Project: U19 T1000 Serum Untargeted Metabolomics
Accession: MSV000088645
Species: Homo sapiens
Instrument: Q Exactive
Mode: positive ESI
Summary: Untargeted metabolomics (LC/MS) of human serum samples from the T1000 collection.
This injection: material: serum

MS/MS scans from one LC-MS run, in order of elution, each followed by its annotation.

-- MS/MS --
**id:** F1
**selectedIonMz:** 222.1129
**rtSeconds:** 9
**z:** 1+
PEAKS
'58.066': 57 C3H8N+
'60.081': 9 C3H10N+
'79.055': 8 C6H7+
'91.054': 21 C7H7+
'93.070': 17 C7H9+
'113.964': 15
'119.049': 51 C8H7O+
'120.053': 5
'121.065': 10 C8H9O+
'135.044': 13 C8H7O2+ (loss of C4H9NO)
'137.965': 5
'141.959': 11
'155.975': 14
'156.983': 5
'159.969': 7
'163.039': 10 C9H7O3+ (loss of C3H9N)
'165.055': 23 C9H9O3+ (loss of C3H7N)
'177.957': 10
'178.123': 47 C11H16NO+ (loss of CO2)
'179.126': 6
'200.973': 14
'222.113': 100 C12H16NO3+ (precursor)
Annotation: Ion formula C12H16NO3+; adduct and structure open.

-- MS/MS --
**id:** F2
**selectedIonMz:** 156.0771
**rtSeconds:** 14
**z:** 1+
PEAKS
'74.097': 3
'95.061': 6 C5H7N2+ (loss of CH3NO2)
'110.072': 100 C5H8N3+ histidine immonium
'111.075': 6
'156.077': 20 C6H10N3O2+ (precursor)
Annotation: Best structure, with high confidence: histidine, NC(Cc1c[nH]cn1)C(=O)O (C6H9N3O2, [M+H]+).
Structure candidates for C6H9N3O2 [M+H]+, most likely first: histidine, NC(Cc1c[nH]cn1)C(=O)O, p=91% | something else, p=9%

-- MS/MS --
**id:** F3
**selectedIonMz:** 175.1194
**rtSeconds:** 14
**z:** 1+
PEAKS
'60.056': 74
'70.065': 100 C4H8N+
'71.069': 4
'72.081': 6 C4H10N+
'112.087': 8 C5H10N3+ (loss of CH5NO2)
'113.071': 11 C5H9N2O+ (loss of CH6N2O)
'115.087': 5 C5H11N2O+ (loss of CH4N2O)
'116.071': 67 C5H10NO2+ (*CCCC(N)C(=O)O)
'117.074': 4
'130.098': 24 C5H12N3O+ (loss of CH3NO)
'157.109': 5 C6H13N4O+ (loss of H2O)
'158.093': 24 C6H12N3O2+ (loss of NH3)
'159.077': 18
'175.119': 87 C6H15N4O2+ (precursor)
Annotation: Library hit: Arginine; C6H14N4O2; [M+H]+; N=C(N)NCCCC(N)C(=O)O. No standard was run, so an isomer is possible.

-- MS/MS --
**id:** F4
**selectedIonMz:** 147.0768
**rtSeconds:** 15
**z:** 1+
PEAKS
'80.948': 6
'84.045': 100 C4H6NO+ (loss of CH5NO2)
'84.081': 30
'85.048': 4
'101.071': 6 C4H9N2O+ (loss of CH2O2)
'102.055': 6 C4H8NO2+ (loss of CH3NO)
'130.050': 87 C5H8NO3+ (loss of NH3)
'130.087': 13
'131.054': 5
'147.077': 6 C5H11N2O3+ (precursor)
Annotation: Glutamine, C5H10N2O3, [M+H]+, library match (level 2). SMILES N=C(O)CCC(N)C(=O)O

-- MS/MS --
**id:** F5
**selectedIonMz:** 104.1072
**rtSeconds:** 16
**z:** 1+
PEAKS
'56.050': 1
'58.066': 20 C3H8N+ dimethyliminium
'59.069': 1
'60.045': 2 C2H6NO+ (loss of C3H8)
'60.081': 16 C3H10N+ protonated trimethylamine
'61.011': 1
'104.107': 100 C5H14NO+ (precursor)
Annotation: Best structure, with high confidence: Choline, C[N+](C)(C)CCO (C5H14NO, [M]+). Likely class: Organonitrogen compounds.
Structure candidates for C5H14NO [M]+, most likely first: Choline, C[N+](C)(C)CCO, p=92% | something else, p=8%

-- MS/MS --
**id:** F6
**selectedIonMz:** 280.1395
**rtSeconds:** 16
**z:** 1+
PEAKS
'72.081': 28 C4H10N+
'82.945': 5
'84.081': 8 C5H10N+
'97.029': 7 C5H5O2+
'102.092': 6 C5H12NO+
'118.087': 29 C5H12NO2+
'120.004': 9
'127.039': 8 C6H7O3+
'130.087': 16 C6H12NO2+
'162.050': 12
'164.030': 18
'164.921': 14
'164.930': 10
'196.097': 5 C10H14NO3+ (loss of CH8O4)
'198.113': 13 C10H16NO3+ (loss of CH6O4)
'216.123': 57 C10H18NO4+ (loss of CH2O2 + H2O)
'217.127': 7
'234.134': 13 C10H20NO5+ (loss of CH2O2)
'244.118': 50 C11H18NO5+ (loss of 2 H2O)
'245.122': 8
'262.129': 100 C11H20NO6+ (loss of H2O)
'263.132': 13
Annotation: Likely formula C11H21NO7 ([M+H]+, ion C11H22NO7+).
Structure candidates for C11H21NO7 [M+H]+, most likely first: N-(1-Deoxy-1-fructosyl)valine, CC(C)C(NCC1(O)OC(CO)C(O)C1O)C(=O)O, p=15% | CC(C)C(NCC(=O)C(O)C(O)C(O)CO)C(=O)O, p=8% | N-(1-deoxy-fructopyranos-1-yl)-valine betaine, CC(C)C(NCC1(O)OCC(O)C(O)C1O)C(=O)O, p=7% | something else, p=70%

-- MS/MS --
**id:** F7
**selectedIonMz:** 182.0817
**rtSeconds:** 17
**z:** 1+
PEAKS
'91.054': 5 C7H7+ (loss of C2H5NO3)
'113.964': 5
'119.050': 22 C8H7O+ (loss of CH5NO2)
'123.044': 35 C7H7O2+ (loss of C2H5NO)
'136.076': 100 C8H10NO+ (loss of CH2O2)
'137.079': 9
'147.044': 19 C9H7O2+ (loss of H2O + NH3)
'165.055': 41 C9H9O3+ (loss of NH3)
'166.058': 4
'182.082': 4 C9H12NO3+ (precursor)
Annotation: Level 2: Tyrosine | C9H11NO3 | [M+H]+ | NC(Cc1ccc(O)cc1)C(=O)O Isomers are not excluded.

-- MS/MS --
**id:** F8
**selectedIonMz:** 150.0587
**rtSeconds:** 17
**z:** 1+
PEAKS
'56.050': 94 C3H6N+ (loss of C2H6O2S)
'61.011': 31 C2H5S+ (loss of C3H7NO2)
'62.982': 12
'74.024': 5 C2H4NO2+ (loss of C3H8S)
'74.060': 8 C3H8NO+ (loss of C2H4OS)
'82.014': 6
'82.945': 33
'84.045': 6 C4H6NO+ (loss of CH6OS)
'86.060': 7
'86.993': 4
'87.026': 11 C4H7S+ (loss of CH5NO2)
'100.025': 16
'102.055': 28 C4H8NO2+ (loss of CH4S)
'104.053': 100 C4H10NS+ (loss of CH2O2)
'105.004': 6
'105.056': 4
'110.009': 9
'120.004': 16
'128.020': 37
'133.032': 76 C5H9O2S+ (loss of NH3)
'134.035': 5
'150.059': 12 C5H12NO2S+ (precursor)
Annotation: Tentative: Methionine (C5H11NO2S, [M+H]+), CSCCC(N)C(=O)O, or a close isomer.

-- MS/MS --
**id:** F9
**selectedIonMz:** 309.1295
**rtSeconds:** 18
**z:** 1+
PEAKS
'80.948': 29
'81.034': 3
'82.945': 8
'84.081': 7 C5H10N+
'97.029': 6 C5H5O2+
'128.071': 7 C6H10NO2+
'130.050': 12 C5H8NO3+
'130.087': 3
'132.988': 6 C2HN2O5+
'134.019': 6
'135.003': 100 C2H3N2O5+
'191.041': 24
'191.077': 12
'194.023': 3
'208.061': 10 C10H10NO4+
'225.087': 11 C10H13N2O4+ (loss of CH8O4)
'225.124': 6
'226.015': 3
'273.108': 14 C11H17N2O6+ (loss of 2 H2O)
'273.145': 3
'291.119': 5 C11H19N2O7+ (loss of H2O)
Annotation: Likely formula C11H20N2O8 ([M+H]+, ion C11H21N2O8+).
Structure candidates for C11H20N2O8 [M+H]+, most likely first: NC(=O)CCC(NCC(=O)C(O)C(O)C(O)CO)C(=O)O, p=23% | something else, p=77%

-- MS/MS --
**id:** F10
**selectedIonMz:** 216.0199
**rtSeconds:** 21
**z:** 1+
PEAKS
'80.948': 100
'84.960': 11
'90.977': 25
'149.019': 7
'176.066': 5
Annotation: Not annotated.

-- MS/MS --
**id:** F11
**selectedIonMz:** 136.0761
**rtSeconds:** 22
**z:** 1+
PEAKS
'87.100': 16
'91.054': 100 C7H7+ (loss of CH3NO)
'92.050': 4
'92.058': 7
'94.040': 4
'109.065': 3
'110.035': 5
'118.065': 5 C8H8N+ (loss of H2O)
'119.017': 3
'119.049': 64 C8H7O+ (loss of NH3)
'120.053': 8
'136.076': 84 C8H10NO+ (precursor)
Annotation: Ion formula C8H10NO+; adduct and structure open.

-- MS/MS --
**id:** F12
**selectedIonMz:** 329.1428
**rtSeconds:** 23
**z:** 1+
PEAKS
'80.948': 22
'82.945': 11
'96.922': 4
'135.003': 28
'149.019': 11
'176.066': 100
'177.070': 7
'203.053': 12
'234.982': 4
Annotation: Not annotated.

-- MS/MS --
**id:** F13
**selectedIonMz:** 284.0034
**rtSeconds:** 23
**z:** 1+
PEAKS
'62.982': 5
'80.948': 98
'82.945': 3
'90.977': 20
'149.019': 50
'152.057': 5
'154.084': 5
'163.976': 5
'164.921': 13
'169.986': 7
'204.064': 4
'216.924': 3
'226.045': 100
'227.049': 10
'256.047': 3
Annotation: Unassigned.

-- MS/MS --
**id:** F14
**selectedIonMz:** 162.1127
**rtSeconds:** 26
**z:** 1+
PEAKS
'60.081': 19 C3H10N+
'62.982': 1
'84.960': 3
'85.029': 5 C4H5O2+ (loss of C3H11NO)
'102.092': 6 C5H12NO+ (loss of C2H4O2)
'103.039': 24 C4H7O3+ (loss of C3H9N)
'104.042': 1
'120.003': 1
'162.113': 100 C7H16NO3+ (precursor)
Annotation: Ion formula C7H16NO3+; adduct and structure open.

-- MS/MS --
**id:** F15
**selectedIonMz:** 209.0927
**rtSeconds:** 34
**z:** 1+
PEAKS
'74.024': 15 C2H4NO2+
'80.948': 14
'84.960': 4
'87.044': 9
'94.065': 100 C6H8N+ (*c1ccccc1N)
'95.069': 7
'99.008': 10 C4H3O3+
'103.039': 5
'118.065': 10 C8H8N+ (loss of C2H5NO3)
'120.045': 18 C7H6NO+ (*C(=O)c1ccccc1N)
'132.045': 4 C8H6NO+ (loss of C2H7NO2)
'136.076': 42 C8H10NO+ (*CC(=O)c1ccccc1N)
'146.060': 59 C9H8NO+ (loss of CH5NO2)
'147.064': 7
'150.055': 29 C8H8NO2+ (loss of C2H5NO)
'151.039': 4
'163.087': 8 C9H11N2O+ (loss of CH2O2)
'164.071': 9 C9H10NO2+ (loss of CH3NO)
'174.055': 35 C10H8NO2+ (loss of H2O + NH3)
'175.058': 4
'192.066': 55 C10H10NO3+ (loss of NH3)
'193.069': 6
Annotation: Kynurenine, C10H12N2O3, [M+H]+, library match (level 2). SMILES c1cccc(N)c1C(=O)CC(N)C(=O)O Isomers are not excluded.

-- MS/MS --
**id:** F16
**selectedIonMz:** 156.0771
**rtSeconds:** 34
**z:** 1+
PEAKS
'83.061': 3
'95.060': 6 C5H7N2+ (loss of CH3NO2)
'97.008': 8
'106.992': 17
'110.072': 100 C5H8N3+ histidine immonium
'111.075': 7
'111.969': 5
'125.003': 22
'126.956': 3
'156.077': 18 C6H10N3O2+ (precursor)
Annotation: Best structure, with high confidence: histidine, NC(Cc1c[nH]cn1)C(=O)O (C6H9N3O2, [M+H]+).
Structure candidates for C6H9N3O2 [M+H]+, most likely first: histidine, NC(Cc1c[nH]cn1)C(=O)O, p=93% | something else, p=7%

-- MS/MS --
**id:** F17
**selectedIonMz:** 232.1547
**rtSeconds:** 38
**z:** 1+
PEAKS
'60.081': 10 C3H10N+
'74.060': 5
'85.029': 100 C4H5O2+
'86.032': 3
'164.921': 4
'173.081': 21 C8H13O4+ (loss of C3H9N)
'174.085': 4
'208.955': 4
'210.951': 4
'232.155': 46 C11H22NO4+ (precursor)
Annotation: C11H21NO4, seen as [M+H]+: CAR 4:0. The spectrum gives chain length, not branching or attachment site.

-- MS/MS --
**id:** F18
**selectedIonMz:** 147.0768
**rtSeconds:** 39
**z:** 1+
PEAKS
'83.086': 7
'84.045': 100 C4H6NO+ (loss of CH5NO2)
'84.081': 77
'85.084': 6
'88.953': 11
'100.112': 18
'101.071': 5 C4H9N2O+ (loss of CH2O2)
'101.116': 6
'102.055': 6 C4H8NO2+ (loss of CH3NO)
'107.951': 4
'123.965': 6
'130.008': 4
'130.050': 86 C5H8NO3+ (loss of NH3)
'130.087': 40
'130.967': 6
'147.077': 4 C5H11N2O3+ (precursor)
Annotation: Best structure, with high confidence: Glutamine, NC(=O)CCC(N)C(=O)O (C5H10N2O3, [M+H]+).
Structure candidates for C5H10N2O3 [M+H]+, most likely first: Glutamine, NC(=O)CCC(N)C(=O)O, p=95% | something else, p=5%

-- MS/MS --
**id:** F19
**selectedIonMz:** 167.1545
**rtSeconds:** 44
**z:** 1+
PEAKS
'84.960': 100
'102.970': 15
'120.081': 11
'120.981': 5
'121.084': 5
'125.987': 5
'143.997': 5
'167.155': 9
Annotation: Not annotated.

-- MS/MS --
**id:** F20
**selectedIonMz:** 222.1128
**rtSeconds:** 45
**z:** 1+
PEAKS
'58.066': 54 C3H8N+
'60.081': 5 C3H10N+
'91.054': 17 C7H7+
'93.070': 13 C7H9+
'113.964': 12
'118.042': 5 C8H6O+•
'119.050': 53 C8H7O+
'120.053': 6
'121.065': 11 C8H9O+
'135.044': 12 C8H7O2+ (loss of C4H9NO)
'141.959': 7
'155.975': 12
'159.969': 5
'163.039': 10 C9H7O3+ (loss of C3H9N)
'164.921': 7
'165.055': 26 C9H9O3+ (loss of C3H7N)
'177.957': 9
'178.123': 49 C11H16NO+ (loss of CO2)
'179.127': 6
'181.072': 13
'200.973': 10
'222.113': 100 C12H16NO3+ (precursor)
Annotation: Ion formula C12H16NO3+; adduct and structure open.

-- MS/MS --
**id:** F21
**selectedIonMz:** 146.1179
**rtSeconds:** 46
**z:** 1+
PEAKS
'83.086': 3
'84.045': 35 C4H6NO+ (loss of C3H10O)
'84.081': 30 C5H10N+ (loss of C2H6O2)
'86.097': 4
'88.953': 6
'100.112': 100 C6H14N+ (loss of CH2O2)
'101.116': 8
'102.055': 3
'118.035': 3
'118.968': 3
'123.965': 4
'128.020': 6
'130.050': 33
'130.087': 16 C6H12NO2+ (loss of CH4)
Annotation: Ion formula C7H16NO2+; adduct and structure open.

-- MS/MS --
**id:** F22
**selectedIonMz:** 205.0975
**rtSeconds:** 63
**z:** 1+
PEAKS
'118.065': 8 C8H8N+ (loss of C3H5NO2)
'132.081': 5 C9H10N+ (loss of C2H3NO2)
'144.081': 13 C10H10N+ (loss of CH3NO2)
'146.060': 82 C9H8NO+ (loss of C2H5NO)
'147.064': 9
'159.092': 8 C10H11N2+ (loss of CH2O2)
'170.060': 4 C11H8NO+ (loss of H2O + NH3)
'188.071': 100 C11H10NO2+ (loss of NH3)
'189.074': 13
Annotation: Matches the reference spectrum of Tryptophan. Formula C11H12N2O2, ion [M+H]+, structure NC(Cc1c[nH]c2ccccc12)C(=O)O. The spectrum does not separate it from O=C(O)CNCc1c[nH]c2ccccc12.

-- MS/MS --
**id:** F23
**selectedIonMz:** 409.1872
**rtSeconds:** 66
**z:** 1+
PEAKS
'146.060': 18 C9H8NO+
'188.071': 100 C11H10NO2+
'189.074': 11
'205.098': 26 C11H13N2O2+
Annotation: Ion formula C22H25N4O4+; adduct and structure open.
Structure candidates for C11H12N2O2 [2M+H]+, most likely first: Tryptophan, NC(Cc1c[nH]c2ccccc12)C(=O)O, p=30% | something else, p=70%

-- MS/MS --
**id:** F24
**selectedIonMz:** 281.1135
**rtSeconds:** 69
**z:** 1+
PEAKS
'88.040': 42 C3H6NO2+
'91.055': 7 C7H7+ benzyl/tropylium
'91.892': 3
'120.081': 100 C8H10N+ phenylalanine immonium
'121.085': 7
'131.050': 6 C9H7O+
'166.087': 87 C9H12NO2+ (*NC(Cc1ccccc1)C(=O)O)
'167.090': 8
'172.076': 5 C11H10NO+
'175.087': 32 C10H11N2O+
'176.091': 8
'200.071': 31 C12H10NO2+ (loss of CH7NO3)
'216.951': 5
'217.098': 7 C12H13N2O2+ (loss of CH2O2 + H2O)
'221.092': 17 C11H13N2O3+ (*C(N)C(=O)NC(Cc1ccccc1)C(=O)O)
'234.961': 4
'235.108': 32 C12H15N2O3+ (loss of CH2O2)
'236.112': 5
'245.093': 5 C13H13N2O3+ (loss of 2 H2O)
'246.076': 18 C13H12NO4+ (loss of H2O + NH3)
'263.104': 4 C13H15N2O4+ (loss of H2O)
'281.115': 7 C13H17N2O5+ (precursor)
Annotation: Neutral formula C13H16N2O5 ([M+H]+); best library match Asp-Phe, SMILES C(=O)(O)CC(N)C(=O)NC(Cc1ccccc1)C(=O)O.

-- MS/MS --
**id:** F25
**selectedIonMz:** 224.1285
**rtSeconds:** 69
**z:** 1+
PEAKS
'58.066': 17 C3H8N+
'60.081': 6 C3H10N+
'79.055': 11 C6H7+
'91.054': 6 C7H7+
'93.070': 34 C7H9+
'113.964': 12
'119.050': 4 C8H7O+
'121.065': 21 C8H9O+
'132.959': 3
'137.965': 4
'141.959': 7
'155.975': 11
'156.983': 5
'159.946': 2
'159.969': 4
'165.055': 38 C9H9O3+ (loss of C3H9N)
'166.059': 5
'177.957': 7
'179.127': 2
'182.962': 2
'200.973': 8
'224.128': 100 C12H18NO3+ (precursor)
Annotation: Ion formula C12H18NO3+; adduct and structure open.
